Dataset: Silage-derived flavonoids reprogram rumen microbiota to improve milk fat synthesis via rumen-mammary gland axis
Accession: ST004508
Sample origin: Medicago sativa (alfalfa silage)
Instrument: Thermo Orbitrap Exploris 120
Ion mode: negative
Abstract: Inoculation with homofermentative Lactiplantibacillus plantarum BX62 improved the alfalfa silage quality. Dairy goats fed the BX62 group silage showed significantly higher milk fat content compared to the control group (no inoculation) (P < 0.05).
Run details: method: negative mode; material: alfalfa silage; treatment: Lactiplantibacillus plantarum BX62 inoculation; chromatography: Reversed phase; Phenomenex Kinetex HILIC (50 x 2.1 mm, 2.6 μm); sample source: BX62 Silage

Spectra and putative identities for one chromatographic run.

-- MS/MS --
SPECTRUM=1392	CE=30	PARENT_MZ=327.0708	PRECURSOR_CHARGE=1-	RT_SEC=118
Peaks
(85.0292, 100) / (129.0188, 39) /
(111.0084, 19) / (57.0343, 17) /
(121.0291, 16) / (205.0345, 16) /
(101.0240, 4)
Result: Ion C14H15O9-, likely [M-H]- of C14H16O9; structure open.
Peaks: 205.0345: C7H9O7-; 129.0188: C5H5O4-; 121.0291: C7H5O2-; 111.0084: C5H3O3-; 101.0240: C4H5O3-; 85.0292: C4H5O2-; 57.0343: C3H5O-

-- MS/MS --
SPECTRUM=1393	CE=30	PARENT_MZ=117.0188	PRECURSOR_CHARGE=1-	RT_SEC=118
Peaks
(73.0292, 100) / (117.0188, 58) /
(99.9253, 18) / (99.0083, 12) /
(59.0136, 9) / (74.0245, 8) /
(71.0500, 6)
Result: Composition C4H5O4-; not identified further.
Peaks: 117.0188: C4H5O4- (precursor); 99.0083: C4H3O3- (H2O lost); 73.0292: C3H5O2- (CO2 lost); 59.0136: C2H3O2- (C2H2O2 lost)

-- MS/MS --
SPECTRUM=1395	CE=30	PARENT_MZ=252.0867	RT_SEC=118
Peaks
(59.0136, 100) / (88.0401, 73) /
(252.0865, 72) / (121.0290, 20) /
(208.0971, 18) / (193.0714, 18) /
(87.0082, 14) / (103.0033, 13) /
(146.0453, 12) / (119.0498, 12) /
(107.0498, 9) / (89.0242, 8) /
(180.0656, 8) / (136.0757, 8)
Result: No confident match or formula.

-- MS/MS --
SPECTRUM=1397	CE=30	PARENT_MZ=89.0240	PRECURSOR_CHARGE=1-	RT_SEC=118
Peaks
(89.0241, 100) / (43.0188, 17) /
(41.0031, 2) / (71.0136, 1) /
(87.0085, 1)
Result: Composition C3H5O3-; not identified further.
Peaks: 89.0241: C3H5O3- (precursor); 71.0136: C3H3O2- (H2O lost); 43.0188: C2H3O- (CH2O2 lost); 41.0031: C2HO- (CH4O2 lost)

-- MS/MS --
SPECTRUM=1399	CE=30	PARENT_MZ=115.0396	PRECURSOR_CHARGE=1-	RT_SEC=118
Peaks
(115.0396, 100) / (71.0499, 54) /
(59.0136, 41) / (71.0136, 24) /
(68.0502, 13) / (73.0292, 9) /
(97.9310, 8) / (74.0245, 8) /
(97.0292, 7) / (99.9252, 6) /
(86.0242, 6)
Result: Ion C5H7O3-, likely [M-H]- of C5H8O3; structure open.
Peaks: 115.0396: C5H7O3- (precursor); 97.0292: C5H5O2- (H2O lost); 73.0292: C3H5O2- (C2H2O lost); 71.0499: C4H7O- (CO2 lost); 71.0136: C3H3O2- (C2H4O lost); 59.0136: C2H3O2- (C3H4O lost)
Ranked candidates for C5H8O3 [M-H]-: 5-oxopentanoate, O=CCCCC(=O)O: 0.23; not listed: 0.77

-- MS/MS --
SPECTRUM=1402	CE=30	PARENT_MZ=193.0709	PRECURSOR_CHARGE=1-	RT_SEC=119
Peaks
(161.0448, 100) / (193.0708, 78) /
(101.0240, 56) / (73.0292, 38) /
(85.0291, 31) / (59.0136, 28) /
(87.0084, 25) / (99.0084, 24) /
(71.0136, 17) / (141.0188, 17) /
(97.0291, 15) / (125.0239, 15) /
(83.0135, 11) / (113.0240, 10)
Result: C7H14O6, [M-H]-: Quebrachitol or an isomer (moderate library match). COC1C(O)C(O)C(O)C(O)C1O. Class: Organic oxygen compounds / Organooxygen compounds. Possibly an in-source product of 1395.
Peaks: 193.0708: C7H13O6- (precursor); 161.0448: C6H9O5- (CH4O lost); 141.0188: C6H5O4- (CH8O2 lost); 125.0239: C6H5O3- (CH8O3 lost); 113.0240: C5H5O3- (C2H8O3 lost); 101.0240: C4H5O3- (C3H8O3 lost); 99.0084: C4H3O3- (C3H10O3 lost); 97.0291: C5H5O2- (C2H8O4 lost); 87.0084: C3H3O3-; 85.0291: C4H5O2-; 83.0135: C4H3O2-; 73.0292: C3H5O2-; 71.0136: C3H3O2-; 59.0136: C2H3O2-

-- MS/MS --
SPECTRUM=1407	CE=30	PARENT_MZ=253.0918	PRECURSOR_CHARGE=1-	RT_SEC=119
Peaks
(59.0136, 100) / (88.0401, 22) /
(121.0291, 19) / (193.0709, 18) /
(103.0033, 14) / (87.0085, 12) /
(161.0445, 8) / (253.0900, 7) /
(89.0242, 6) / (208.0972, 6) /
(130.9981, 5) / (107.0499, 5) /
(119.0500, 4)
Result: Composition C9H17O8-; not identified further.
Peaks: 253.0900: C9H17O8- (precursor); 193.0709: C7H13O6- (C2H4O2 lost); 161.0445: C6H9O5- (C3H8O3 lost); 130.9981: C4H3O5-; 121.0291: C7H5O2-; 119.0500: C8H7O-; 107.0499: C7H7O-; 103.0033: C3H3O4-; 89.0242: C3H5O3-; 87.0085: C3H3O3-; 59.0136: C2H3O2-

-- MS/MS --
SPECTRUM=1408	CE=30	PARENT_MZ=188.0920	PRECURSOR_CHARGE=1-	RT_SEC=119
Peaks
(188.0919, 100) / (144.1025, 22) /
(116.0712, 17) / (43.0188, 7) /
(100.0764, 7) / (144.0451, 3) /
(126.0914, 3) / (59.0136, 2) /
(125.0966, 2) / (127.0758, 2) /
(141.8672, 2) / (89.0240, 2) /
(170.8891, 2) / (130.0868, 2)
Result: C8H15NO4, [M-H]-: N-Lactoyl-valine (N-Lac-Val) or an isomer (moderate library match). CC(O)C(O)=NC(C(=O)O)C(C)C. Class: Organic acids and derivatives / Carboxylic acids and derivatives.
Peaks: 188.0919: C8H14NO4- (precursor); 144.1025: C7H14NO2- (CO2 lost); 126.0914: C7H12NO- (CH2O3 lost); 116.0712: C5H10NO2- (C3H4O2 lost); 100.0764: C5H10NO- (C3H4O3 lost)

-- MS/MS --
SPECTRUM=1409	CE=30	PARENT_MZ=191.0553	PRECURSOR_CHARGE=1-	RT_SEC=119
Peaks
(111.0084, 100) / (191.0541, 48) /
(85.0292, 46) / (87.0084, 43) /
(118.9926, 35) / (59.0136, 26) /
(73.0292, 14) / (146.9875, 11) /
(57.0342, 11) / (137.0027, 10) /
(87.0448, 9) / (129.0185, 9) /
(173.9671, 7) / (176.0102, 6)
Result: Composition C7H11O6-; not identified further.
Peaks: 191.0541: C7H11O6- (precursor); 129.0185: C5H5O4- (C2H6O2 lost); 111.0084: C5H3O3- (C2H8O3 lost); 87.0448: C4H7O2-; 87.0084: C3H3O3-; 85.0292: C4H5O2-; 73.0292: C3H5O2-; 59.0136: C2H3O2-; 57.0342: C3H5O-

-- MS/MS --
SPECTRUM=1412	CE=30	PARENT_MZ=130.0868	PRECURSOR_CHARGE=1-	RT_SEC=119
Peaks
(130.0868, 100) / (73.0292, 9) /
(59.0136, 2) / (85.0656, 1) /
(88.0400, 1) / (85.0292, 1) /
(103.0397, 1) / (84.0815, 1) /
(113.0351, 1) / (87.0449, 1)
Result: Composition C6H12NO2-; not identified further. Likely class: Carboxylic acids and derivatives.
Peaks: 130.0868: C6H12NO2- (precursor); 88.0400: C3H6NO2- (C3H6 lost); 87.0449: C4H7O2- (C2H5N lost); 85.0656: C5H9O- (CH3NO lost); 85.0292: C4H5O2- (C2H7N lost); 84.0815: C5H10N- (CH2O2 lost); 73.0292: C3H5O2- (C3H7N lost); 59.0136: C2H3O2- (C4H9N lost)

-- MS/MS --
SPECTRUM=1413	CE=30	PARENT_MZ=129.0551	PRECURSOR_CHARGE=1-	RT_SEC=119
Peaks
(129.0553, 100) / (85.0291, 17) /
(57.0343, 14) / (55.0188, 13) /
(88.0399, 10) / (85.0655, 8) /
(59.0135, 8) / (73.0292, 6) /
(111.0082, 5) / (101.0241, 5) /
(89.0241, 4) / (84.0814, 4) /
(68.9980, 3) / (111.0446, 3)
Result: Composition C6H9O3-; not identified further.
Peaks: 129.0553: C6H9O3- (precursor); 111.0446: C6H7O2- (H2O lost); 101.0241: C4H5O3- (C2H4 lost); 89.0241: C3H5O3- (C3H4 lost); 85.0655: C5H9O- (CO2 lost); 85.0291: C4H5O2- (C2H4O lost); 73.0292: C3H5O2- (C3H4O lost); 68.9980: C3HO2- (C3H8O lost); 59.0135: C2H3O2- (C4H6O lost); 57.0343: C3H5O- (C3H4O2 lost); 55.0188: C3H3O- (C3H6O2 lost)

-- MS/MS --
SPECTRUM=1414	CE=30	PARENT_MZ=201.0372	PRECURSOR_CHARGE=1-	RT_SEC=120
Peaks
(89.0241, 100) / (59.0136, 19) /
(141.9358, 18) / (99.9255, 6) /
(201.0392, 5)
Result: Ion C6H10NaO6-, likely [M+Na-2H]- of C6H12O6; structure open. Another ion of the same compound would help confirm this.
Peaks: 201.0392: C6H10NaO6- (precursor); 89.0241: C3H5O3-; 59.0136: C2H3O2-
